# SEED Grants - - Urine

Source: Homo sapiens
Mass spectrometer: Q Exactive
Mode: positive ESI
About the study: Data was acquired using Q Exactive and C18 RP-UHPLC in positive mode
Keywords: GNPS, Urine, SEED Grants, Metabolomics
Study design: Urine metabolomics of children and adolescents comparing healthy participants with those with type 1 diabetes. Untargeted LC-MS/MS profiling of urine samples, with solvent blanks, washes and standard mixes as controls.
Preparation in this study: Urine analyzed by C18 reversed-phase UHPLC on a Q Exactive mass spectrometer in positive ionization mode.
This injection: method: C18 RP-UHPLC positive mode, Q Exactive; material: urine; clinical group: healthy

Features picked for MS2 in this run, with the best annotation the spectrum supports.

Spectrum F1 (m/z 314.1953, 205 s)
81.0700 505 C6H9+
85.0285 237 C4H5O2+
91.0542 232 C7H7+
93.0698 352 C7H9+
95.0855 321 C7H11+
105.0699 371 C8H9+
119.0853 233 C9H11+
120.0807 233 C8H10N+
131.0856 279 C10H11+
133.1010 268 C10H13+
147.1169 240 C11H15+
149.0598 999 C9H9O2+
159.1170 388 C12H15+
161.1327 289 C12H17+
185.1325 245 C14H17+
221.1535 240 C14H21O2+ loss of C2H7NO3
251.1281 302 C14H19O4+ loss of C2H9NO
314.1993 222 C16H28NO5+ (precursor)
Level 4: C16H27NO5 | [M+H]+.

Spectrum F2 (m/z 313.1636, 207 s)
81.0700 999 C6H9+
93.0699 536 C7H9+
95.0854 357 C7H11+
105.0699 548 C8H9+
111.1168 439 C8H15+
121.1012 358 C9H13+
123.1168 460 C9H15+
147.1169 791 C11H15+
149.1325 790 C11H17+
159.1169 577 C12H15+
161.1325 665 C12H17+
173.1324 394 C13H17+
185.1324 609 C14H17+
189.1273 425 C13H17O+
213.1275 520 C15H17O+
259.1327 372 C16H19O3+ loss of 3 H2O
277.1430 648 C16H21O4+ loss of 2 H2O
295.1532 477 C16H23O5+ loss of H2O
Best ion formula, uncertain: C16H25O6+.

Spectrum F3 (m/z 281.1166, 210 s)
81.0700 42 C6H9+
105.0699 65 C8H9+
107.0491 67 C7H7O+
133.0647 999 C9H9O+
134.0679 54
146.0598 46
149.0597 103 C9H9O2+
167.0705 110 C9H11O3+
178.0862 42
245.0953 53 C18H13O+ loss of 2 H2O
263.1064 159 C18H15O2+ loss of H2O
281.1157 213 C18H17O3+ (precursor)
The ion is C18H17O3+.

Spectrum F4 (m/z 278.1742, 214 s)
69.0702 66 C5H9+
81.0699 58 C6H9+
86.0965 999 C5H12N+
93.0700 54 C7H9+
112.0757 68 C6H10NO+
120.0809 70 C8H10N+
121.1011 46 C9H13+
123.1167 44 C9H15+
130.0863 121 C6H12NO2+
135.1169 40 C10H15+
139.1117 68 C9H15O+
149.0596 68 C9H9O2+
168.1386 69 C10H18NO+
193.0851 45 C11H13O3+ loss of C5H11N
232.1695 89 C15H22NO+ loss of CH2O2
278.1746 611 C16H24NO3+ (precursor)
The ion is C16H24NO3+.

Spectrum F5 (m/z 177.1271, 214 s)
67.0545 51 C5H7+
79.0543 139 C6H7+ loss of C6H10O
81.0700 115 C6H9+ loss of C6H8O
91.0541 106 C7H7+ loss of C5H10O
93.0698 299 C7H9+ loss of C5H8O
105.0701 57 C8H9+ loss of C4H8O
107.0855 198 C8H11+ loss of C4H6O
117.0697 96 C9H9+ loss of C3H8O
119.0855 60 C9H11+ loss of C3H6O
121.1011 95 C9H13+ loss of C3H4O
130.0651 134
131.0853 117 C10H11+ loss of C2H6O
133.1010 253 C10H13+ loss of C2H4O
135.0803 159 C9H11O+ loss of C3H6
135.1167 204 C10H15+ loss of C2H2O
149.1325 116 C11H17+ loss of CO
159.1168 175 C12H15+ loss of H2O
177.1273 999 C12H17O+ (precursor)
The ion is C12H17O+.

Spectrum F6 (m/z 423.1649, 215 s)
151.0754 999 C9H11O2+
152.0787 43
193.1221 46 C12H17O2+
203.1062 53 C13H15O2+
229.1223 103 C15H17O2+
229.1439 49 C12H21O4+
245.1183 42
247.1327 315 C15H19O3+
291.0856 62 C15H15O6+
311.0798 104
The ion is C21H27O9+.

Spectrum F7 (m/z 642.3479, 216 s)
76.0394 49 C2H6NO2+
333.0623 999 C19H11NO5+•
337.2527 197 C24H33O+
412.2854 261 C26H38NO3+
430.2960 81 C26H40NO4+
Ion C32H52NO12+, likely [M+H]+ of C32H51NO12; structure open. Class: Steroids and steroid derivatives.
Candidates for C32H51NO12 [M+H]+, with the chance of each: CC(CCC(=O)NCC(=O)O)C1CCC2C3C(O)CC4CC(OC5OC(C(=O)O)C(O)C(O)C5O)CCC4(C)C3CC(O)C12C 43% | CC(CCC(=O)NCC(=O)O)C1CCC2C3CCC4CC(OC5OC(C(=O)O)C(O)C(O)C5O)CC(O)C4(C)C3CC(O)C12C 9% | not listed 48%

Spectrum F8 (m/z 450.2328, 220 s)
81.0700 244 C6H9+
85.1012 492 C6H13+
91.0542 206 C7H7+
95.0855 438 C7H11+
99.0804 214 C6H11O+
105.0699 220 C8H9+
107.0491 600 C7H7O+
109.0647 240 C7H9O+
109.1012 185 C8H13+
113.0960 999 C7H13O+
119.0854 226 C9H11+
123.0804 299 C8H11O+
141.0181 385 C6H5O4+
161.1324 585 C12H17+
175.1480 321 C13H19+
203.1431 266 C14H19O+
221.1537 574 C14H21O2+
239.1641 792 C14H23O3+
Ion C20H36NO10+, likely [M+NH4]+ of C20H32O10; structure open.

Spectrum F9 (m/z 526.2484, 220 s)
83.0856 82 C6H11+
85.0285 303 C4H5O2+
113.0233 40 C5H5O3+
131.0338 47 C5H7O4+
141.0182 999 C6H5O4+
159.0288 363 C6H7O5+
177.0392 74 C6H9O6+
317.0500 60
349.2376 136 C21H33O4+
350.2405 59
Ion C22H40NO13+, likely [M+NH4]+ of C22H36O13; structure open.

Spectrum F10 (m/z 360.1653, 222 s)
79.0544 205 C6H7+
81.0701 239 C6H9+
85.0285 411 C4H5O2+
93.0699 429 C7H9+
95.0853 235 C7H11+
105.0696 130 C8H9+
107.0854 145 C8H11+
111.0439 132 C6H7O2+
121.1011 962 C9H13+
141.0181 153 C6H5O4+
149.0959 298 C10H13O+
165.0910 130 C10H13O2+
167.1066 999 C10H15O2+
185.1170 237 C10H17O3+
230.1208 381
245.0481 201
259.0854 197
277.0956 131 C14H15NO5+•
Ion C16H26NO8+, likely [M+NH4]+ of C16H22O8; structure open.

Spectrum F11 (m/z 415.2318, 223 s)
69.0701 306 C5H9+
81.0700 594 C6H9+
93.0699 553 C7H9+
95.0855 712 C7H11+
107.0855 653 C8H11+
109.1012 642 C8H13+
111.1168 399 C8H15+
119.0855 579 C9H11+
121.1011 449 C9H13+
123.1168 720 C9H15+
133.1011 309 C10H13+
135.1168 999 C10H15+
147.1168 367 C11H15+
149.1325 817 C11H17+
161.1325 283 C12H17+
203.1794 759 C15H23+
205.1949 268 C15H25+
221.1900 754 C15H25O+
The ion is C21H35O8+.

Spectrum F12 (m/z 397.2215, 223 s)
81.0700 729 C6H9+
95.0854 681 C7H11+
105.0698 554 C8H9+
107.0854 461 C8H11+
109.1012 735 C8H13+
111.1167 494 C8H15+
119.0854 881 C9H11+
121.1011 423 C9H13+
123.1167 651 C9H15+
133.1010 440 C10H13+
135.1167 447 C10H15+
145.1010 404 C11H13+
147.1167 653 C11H15+
149.1325 382 C11H17+
159.1167 492 C12H15+
161.1324 356 C12H17+
203.1794 999 C15H23+
221.1898 646 C15H25O+
The ion is C21H33O7+.

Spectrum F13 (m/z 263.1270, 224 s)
81.0699 129 C6H9+
107.0854 130 C8H11+
119.0852 128 C9H11+
137.0596 108 C8H9O2+
151.0754 173 C9H11O2+
157.1006 128 C12H13+
161.0601 129 C10H9O2+
175.0757 115 C11H11O2+ loss of C4H8O2
175.1117 110 C12H15O+ loss of C3H4O3
189.0911 233 C12H13O2+ loss of C3H6O2
199.1113 202 C14H15O+ loss of CH2O2 + H2O
201.0906 126 C13H13O2+ loss of C2H6O2
203.1065 520 C13H15O2+ loss of C2H4O2
217.1225 543 C14H17O2+ loss of CH2O2
227.1068 377 C15H15O2+ loss of 2 H2O
245.1171 906 C15H17O3+ loss of H2O
245.1533 122
263.1277 999 C15H19O4+ (precursor)
The ion is C15H19O4+.

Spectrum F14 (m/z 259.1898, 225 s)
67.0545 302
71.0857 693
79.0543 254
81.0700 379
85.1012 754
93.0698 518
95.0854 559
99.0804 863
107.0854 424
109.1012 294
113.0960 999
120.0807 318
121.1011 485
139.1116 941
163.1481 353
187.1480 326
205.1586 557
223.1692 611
Unassigned.

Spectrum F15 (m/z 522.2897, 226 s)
81.0700 114 C6H9+
93.0698 129 C7H9+
95.0854 112 C7H11+
105.0699 102 C8H9+
107.0854 142 C8H11+
109.1012 321 C8H13+
121.1012 122 C9H13+
131.0854 121 C10H11+
133.1012 133 C10H13+
145.1009 122 C11H13+
147.1165 98 C11H15+
185.1173 171 C10H17O3+
257.1893 149 C18H25O+
275.2001 999 C18H27O2+
293.2106 645 C18H29O3+
311.2211 125 C18H31O4+
345.2062 248 C21H29O4+
346.2076 140
Ion C24H44NO11+, likely [M+NH4]+ of C24H40O11; structure open.

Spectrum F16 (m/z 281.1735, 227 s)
81.0700 672 C6H9+
93.0699 292 C7H9+
95.0853 365 C7H11+
107.0852 447 C8H11+
109.1015 281 C8H13+
111.0806 436 C7H11O+
119.0854 347 C9H11+
121.1011 470 C9H13+
123.1167 412 C9H15+
135.0806 312 C9H11O+
137.0963 265 C9H13O+
149.0962 473 C10H13O+
151.1117 272 C10H15O+
185.1330 269 C14H17+ loss of C2H8O4
245.1529 589 C16H21O2+ loss of 2 H2O
263.1623 577
276.1113 286
281.1720 999 C16H25O4+ (precursor)
The ion is C16H25O4+.
Candidates for C16H24O4 [M+H]+, with the chance of each: CC1CCCC=CC2CC(O)CC2C(O)C=CC(=O)O1 18% | not listed 82%

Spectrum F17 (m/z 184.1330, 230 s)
84.9597 152
93.0698 45 C7H9+ loss of C3H9NO2
98.0598 57 C5H8NO+ loss of C5H10O
100.0755 41 C5H10NO+ loss of C5H8O
109.0647 63 C7H9O+ loss of C3H9NO
113.9635 47
114.1276 999 C7H16N+ loss of C3H2O2
125.1071 182
126.0912 664 C7H12NO+ loss of C3H6O
141.0247 40
143.1179 60
181.0511 59
The ion is C10H18NO2+.
Candidates for C10H19NO3 [M+H-H2O]+, with the chance of each: N-Acetylaminooctanoic acid, CCCCCCC(NC(C)=O)C(=O)O 29% | not listed 71%

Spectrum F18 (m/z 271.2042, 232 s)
81.0701 190 C6H9+
93.0699 147 C7H9+
95.0855 205 C7H11+
105.0698 165 C8H9+
119.0854 185 C9H11+
121.1011 327 C9H13+
131.0855 189 C10H11+
133.1012 217 C10H13+
145.1011 204 C11H13+
147.1166 220 C11H15+
157.1013 287 C12H13+
159.1168 243 C12H15+
171.1167 287 C13H15+
175.1119 141 C12H15O+ loss of C7H12
213.1636 175 C16H21+ loss of C3H6O
217.1225 177
253.1949 763 C19H25+ loss of H2O
271.2052 999 C19H27O+ (precursor)
The ion is C19H27O+.

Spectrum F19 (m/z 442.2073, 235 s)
59.0496 80 C3H7O+
81.0700 99 C6H9+
91.0543 89 C7H7+
95.0855 85 C7H11+
105.0699 102 C8H9+
109.1013 140 C8H13+
114.0661 90
157.1012 81 C12H13+
159.1170 81 C12H15+
185.1323 130 C14H17+
203.1070 86 C13H15O2+
213.1280 177 C15H17O+
229.1228 118 C15H17O2+
230.1255 198
231.1381 948 C15H19O2+
247.1691 113 C16H23O2+
249.1483 999 C15H21O3+
250.1520 80
Ion C21H32NO9+, likely [M+NH4]+ of C21H28O9; structure open.

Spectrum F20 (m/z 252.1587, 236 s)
81.0701 243 C6H9+
85.0285 235 C4H5O2+
93.0699 207 C7H9+
131.0853 185 C10H11+
135.0801 246 C9H11O+
145.1010 221 C11H13+
171.1166 186 C13H15+ loss of CH7NO3
187.1116 410 C13H15O+ loss of CH7NO2
189.1269 249 C13H17O+ loss of CH5NO2
191.1062 258 C12H15O2+ loss of C2H7NO
205.1226 184 C13H17O2+ loss of CH5NO
206.1540 463 C13H20NO+ loss of CH2O2
211.1080 339
215.1068 211
217.1234 180
233.1176 249
234.1484 999 C14H20NO2+ loss of H2O
252.1593 497 C14H22NO3+ (precursor)
The ion is C14H22NO3+.
